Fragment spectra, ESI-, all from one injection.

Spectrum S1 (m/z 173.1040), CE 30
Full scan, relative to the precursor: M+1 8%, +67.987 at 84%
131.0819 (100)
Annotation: Arginine, NC(N)=NCCCC(N)C(=O)O; C6H14N4O2, [M-H]-. No standard was run. Class: Carboxylic acids and derivatives. Estimated probability 0.92. It comes off at 0.7 min.
Candidates for C6H14N4O2 [M-H]-, with the chance of each: Arginine, NC(N)=NCCCC(N)C(=O)O: 92%; not listed: 8%

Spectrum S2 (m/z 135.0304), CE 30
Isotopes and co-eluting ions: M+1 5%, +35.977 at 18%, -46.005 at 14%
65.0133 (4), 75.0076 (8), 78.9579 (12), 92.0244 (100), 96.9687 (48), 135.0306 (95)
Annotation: The ion is C5H3N4O-. Estimated probability 0.92. It comes off at 0.9 min.

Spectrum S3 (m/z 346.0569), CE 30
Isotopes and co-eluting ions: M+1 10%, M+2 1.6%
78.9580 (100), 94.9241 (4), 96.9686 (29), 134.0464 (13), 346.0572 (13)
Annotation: adenosine 5'-monophosphate, C10H14N5O7P, [M-H]-, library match (level 2). SMILES Nc1ncnc2c1ncn2C1OC(COP(=O)(O)O)C(O)C1O The isomer 3'-AMP (Nc1ncnc2c1ncn2C1OC(CO)C(OP(=O)(O)O)C1O) fits about as well. Class: Purine nucleotides. It comes off at 0.9 min.

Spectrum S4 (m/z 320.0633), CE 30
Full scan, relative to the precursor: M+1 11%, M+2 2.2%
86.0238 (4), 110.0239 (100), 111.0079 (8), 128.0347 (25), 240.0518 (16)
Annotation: Likely formula C11H15NO10 ([M-H]-, ion C11H14NO10-). Class: Carboxylic acids and derivatives. Estimated probability 1.00. It comes off at 0.9 min.
Candidates for C11H15NO10 [M-H]-, with the chance of each: O=C(O)CCC(NC(=O)CC(O)(CC(=O)O)C(=O)O)C(=O)O: 47%; O=C(O)CCC(NC(=O)C(O)(CC(=O)O)CC(=O)O)C(=O)O: 30%; not listed: 23%

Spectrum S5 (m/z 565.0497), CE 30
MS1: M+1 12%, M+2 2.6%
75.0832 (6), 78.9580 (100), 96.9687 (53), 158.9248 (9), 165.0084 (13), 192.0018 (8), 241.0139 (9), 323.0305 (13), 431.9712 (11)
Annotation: Level 3: C15H24N2O17P2 | [M-H]- | Uridine diphosphate glucose or isomer | O=c1nc(O)ccn1C1OC(COP(=O)(O)OP(=O)(O)OC2OC(CO)C(O)C(O)C2O)C(O)C1O. Compound class: Pyrimidine nucleotides. It comes off at 1.0 min.

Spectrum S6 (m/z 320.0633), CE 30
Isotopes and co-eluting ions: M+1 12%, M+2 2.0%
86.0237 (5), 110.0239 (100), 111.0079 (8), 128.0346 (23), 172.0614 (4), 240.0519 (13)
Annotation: Likely formula C11H15NO10 ([M-H]-, ion C11H14NO10-). Class: Carboxylic acids and derivatives. Estimated probability 1.00. It comes off at 1.3 min.
Candidates for C11H15NO10 [M-H]-, with the chance of each: O=C(O)CCC(NC(=O)CC(O)(CC(=O)O)C(=O)O)C(=O)O: 47%; O=C(O)CCC(NC(=O)C(O)(CC(=O)O)CC(=O)O)C(=O)O: 30%; not listed: 23%

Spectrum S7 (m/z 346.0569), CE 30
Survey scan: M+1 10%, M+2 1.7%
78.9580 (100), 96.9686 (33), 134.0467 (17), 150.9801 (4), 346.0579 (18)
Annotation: C10H14N5O7P, seen as [M-H]-. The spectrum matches adenosine 5'-monophosphate, Nc1ncnc2c1ncn2C1OC(COP(=O)(O)O)C(O)C1O (MSI level 2). The isomer 2'-Deoxyguanosine 5'-monophosphate (Nc1nc(=O)c2ncn(C3CC(O)C(COP(=O)(O)O)O3)c2[nH]1) fits about as well. Belongs to Nucleosides, nucleotides, and analogues / Purine nucleotides. It comes off at 1.3 min.

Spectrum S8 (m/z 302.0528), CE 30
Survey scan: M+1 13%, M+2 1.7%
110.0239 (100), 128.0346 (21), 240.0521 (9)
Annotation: Likely formula C11H13NO9 ([M-H]-, ion C11H12NO9-). Class: Carboxylic acids and derivatives. Estimated probability 0.98. It comes off at 1.3 min.
Candidates for C11H13NO9 [M-H]-, with the chance of each: O=C(O)CCC(C(=O)O)N1C(=O)CC(O)(CC(=O)O)C1=O: 12%; O=C(O)C=C(CC(=O)NC(CCC(=O)O)C(=O)O)C(=O)O (in silico): 11%; not listed: 77%

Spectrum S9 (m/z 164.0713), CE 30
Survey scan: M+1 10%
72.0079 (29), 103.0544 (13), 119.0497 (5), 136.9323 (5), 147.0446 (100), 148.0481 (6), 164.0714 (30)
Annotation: Phenylalanine, NC(Cc1ccccc1)C(=O)O; C9H11NO2, [M-H]-. No standard was run. Class: Carboxylic acids and derivatives. Estimated probability 0.96. It comes off at 1.7 min.
Candidates for C9H11NO2 [M-H]-, with the chance of each: Phenylalanine, NC(Cc1ccccc1)C(=O)O: 96%; not listed: 4%

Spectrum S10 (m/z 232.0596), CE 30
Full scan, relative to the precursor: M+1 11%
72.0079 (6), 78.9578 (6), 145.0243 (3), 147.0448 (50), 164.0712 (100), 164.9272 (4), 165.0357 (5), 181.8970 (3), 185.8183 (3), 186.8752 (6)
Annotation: Phenylalanine, NC(Cc1ccccc1)C(=O)O; C9H11NO2, [M-H+HCOONa]-. No standard was run. Class: Carboxylic acids and derivatives. Another ion of the same compound would help confirm this. Estimated probability 0.92. It comes off at 1.8 min.

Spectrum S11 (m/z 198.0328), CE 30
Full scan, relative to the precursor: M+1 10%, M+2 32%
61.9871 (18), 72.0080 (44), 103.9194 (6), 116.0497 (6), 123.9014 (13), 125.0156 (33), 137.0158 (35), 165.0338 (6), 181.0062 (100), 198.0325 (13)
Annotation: The ion is C9H9ClNO2-. Class: Carboxylic acids and derivatives. Estimated probability 1.00. It comes off at 2.0 min.

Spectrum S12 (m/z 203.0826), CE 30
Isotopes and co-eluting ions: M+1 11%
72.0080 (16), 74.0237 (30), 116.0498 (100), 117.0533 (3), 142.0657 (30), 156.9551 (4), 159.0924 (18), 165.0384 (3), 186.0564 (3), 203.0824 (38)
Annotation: [M-H]- of Tryptophan (C11H12N2O2); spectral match. NC(Cc1c[nH]c2ccccc12)C(=O)O. Class: Organoheterocyclic compounds / Indoles and derivatives. It comes off at 2.0 min.

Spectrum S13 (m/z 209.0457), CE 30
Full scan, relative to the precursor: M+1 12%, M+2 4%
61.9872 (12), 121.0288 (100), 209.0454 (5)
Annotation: The ion is C10H9O5-. Class: Benzene and substituted derivatives. Estimated probability 0.99. It comes off at 2.6 min.

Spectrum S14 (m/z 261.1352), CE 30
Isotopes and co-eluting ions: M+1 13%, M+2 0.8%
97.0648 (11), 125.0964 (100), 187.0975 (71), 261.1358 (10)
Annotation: The ion is C12H21O6-. Class: Hydroxy acids and derivatives. Estimated probability 1.00. It comes off at 2.9 min.

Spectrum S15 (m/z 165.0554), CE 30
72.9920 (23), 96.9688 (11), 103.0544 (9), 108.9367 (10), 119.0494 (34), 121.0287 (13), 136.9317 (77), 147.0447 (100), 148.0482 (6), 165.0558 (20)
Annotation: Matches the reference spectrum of 3-phenyllactic acid. Formula C9H10O3, ion [M-H]-, structure O=C(O)C(O)Cc1ccccc1. Regioisomers cannot be ruled out by MS2. Class: Phenylpropanoic acids. It comes off at 2.9 min.

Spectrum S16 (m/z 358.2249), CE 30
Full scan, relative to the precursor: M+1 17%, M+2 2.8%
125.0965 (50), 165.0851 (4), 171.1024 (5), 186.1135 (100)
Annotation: Tentative composition C18H32NO6-. Estimated probability 0.53. It comes off at 3.6 min.

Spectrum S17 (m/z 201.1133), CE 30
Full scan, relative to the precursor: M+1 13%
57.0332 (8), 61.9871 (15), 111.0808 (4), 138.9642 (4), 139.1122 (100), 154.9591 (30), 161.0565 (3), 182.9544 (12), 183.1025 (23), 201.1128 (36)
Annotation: The ion is C10H17O4-. Class: Fatty Acyls. Estimated probability 1.00. It comes off at 3.7 min.

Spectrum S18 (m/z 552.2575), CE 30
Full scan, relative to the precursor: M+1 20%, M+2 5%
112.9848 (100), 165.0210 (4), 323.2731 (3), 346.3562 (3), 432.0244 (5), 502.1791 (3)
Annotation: The ion is C22H44NNaO11P-. Another ion of the same compound would help confirm this. Estimated probability 0.97. It comes off at 5.5 min.

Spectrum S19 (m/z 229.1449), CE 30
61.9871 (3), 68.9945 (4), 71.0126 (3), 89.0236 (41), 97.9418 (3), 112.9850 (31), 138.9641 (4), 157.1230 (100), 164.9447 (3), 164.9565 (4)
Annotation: Likely formula C12H22O4 ([M-H]-, ion C12H21O4-). Estimated probability 0.99. It comes off at 7.4 min.
Candidates for C12H22O4 [M-H]-, with the chance of each: 2-nonanoyloxypropanoic acid, CCCCCCCCC(=O)OC(C)C(=O)O (in silico): 17%; not listed: 83%

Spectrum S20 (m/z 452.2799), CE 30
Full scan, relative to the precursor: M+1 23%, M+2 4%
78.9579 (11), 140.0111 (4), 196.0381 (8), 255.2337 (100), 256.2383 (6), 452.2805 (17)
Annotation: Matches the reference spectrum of LPE 16:0: C21H44NO7P, ion [M-H]-. Branching and the place of the chain on the backbone are not determined. Compound class: lysophosphatidylethanolamine. It comes off at 7.7 min.

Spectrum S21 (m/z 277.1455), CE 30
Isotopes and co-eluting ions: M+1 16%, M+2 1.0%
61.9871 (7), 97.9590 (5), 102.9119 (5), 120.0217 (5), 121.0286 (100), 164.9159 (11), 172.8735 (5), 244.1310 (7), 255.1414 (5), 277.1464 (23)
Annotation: The ion is C16H21O4-. Estimated probability 0.93. It comes off at 8.5 min.

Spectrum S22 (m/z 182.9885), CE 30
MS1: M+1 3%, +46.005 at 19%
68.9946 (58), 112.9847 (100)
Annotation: The ion is C3HF6O2-. Class: Organooxygen compounds. Estimated probability 0.99. It comes off at 8.5 min.

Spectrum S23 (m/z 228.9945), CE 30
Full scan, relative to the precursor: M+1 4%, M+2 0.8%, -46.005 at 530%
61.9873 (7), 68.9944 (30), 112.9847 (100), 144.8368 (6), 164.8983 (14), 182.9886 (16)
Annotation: The ion is C4H3F6O4-. Class: Organooxygen compounds. Another ion of the same compound would help confirm this. Estimated probability 0.97. It comes off at 9.3 min.

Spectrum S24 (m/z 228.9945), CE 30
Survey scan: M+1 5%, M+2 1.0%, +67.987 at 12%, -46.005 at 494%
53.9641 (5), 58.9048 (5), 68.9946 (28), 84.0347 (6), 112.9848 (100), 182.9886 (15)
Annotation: The ion is C4H3F6O4-. Class: Organooxygen compounds. Estimated probability 0.99. It comes off at 10.0 min.

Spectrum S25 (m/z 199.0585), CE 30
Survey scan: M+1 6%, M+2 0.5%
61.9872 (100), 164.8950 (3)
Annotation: Unassigned. It comes off at 10.6 min.

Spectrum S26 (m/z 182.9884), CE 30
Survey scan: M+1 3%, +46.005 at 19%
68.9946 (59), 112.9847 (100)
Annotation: The ion is C3HF6O2-. Class: Organooxygen compounds. Estimated probability 0.99. It comes off at 12.3 min.

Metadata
Sample origin: Homo sapiens
Instrument: Thermo Q Exactive Orbitrap
Material: cultured cells
Time: 24 h
Strain: T24 bladder cancer cell line
Treatment: normoxia (control)
Method: negative mode, reversed phase
Run details: chromatography: Reversed phase; Acquity UPLC HSS T3 (150 x 2.1mm,1.8um)
Dataset: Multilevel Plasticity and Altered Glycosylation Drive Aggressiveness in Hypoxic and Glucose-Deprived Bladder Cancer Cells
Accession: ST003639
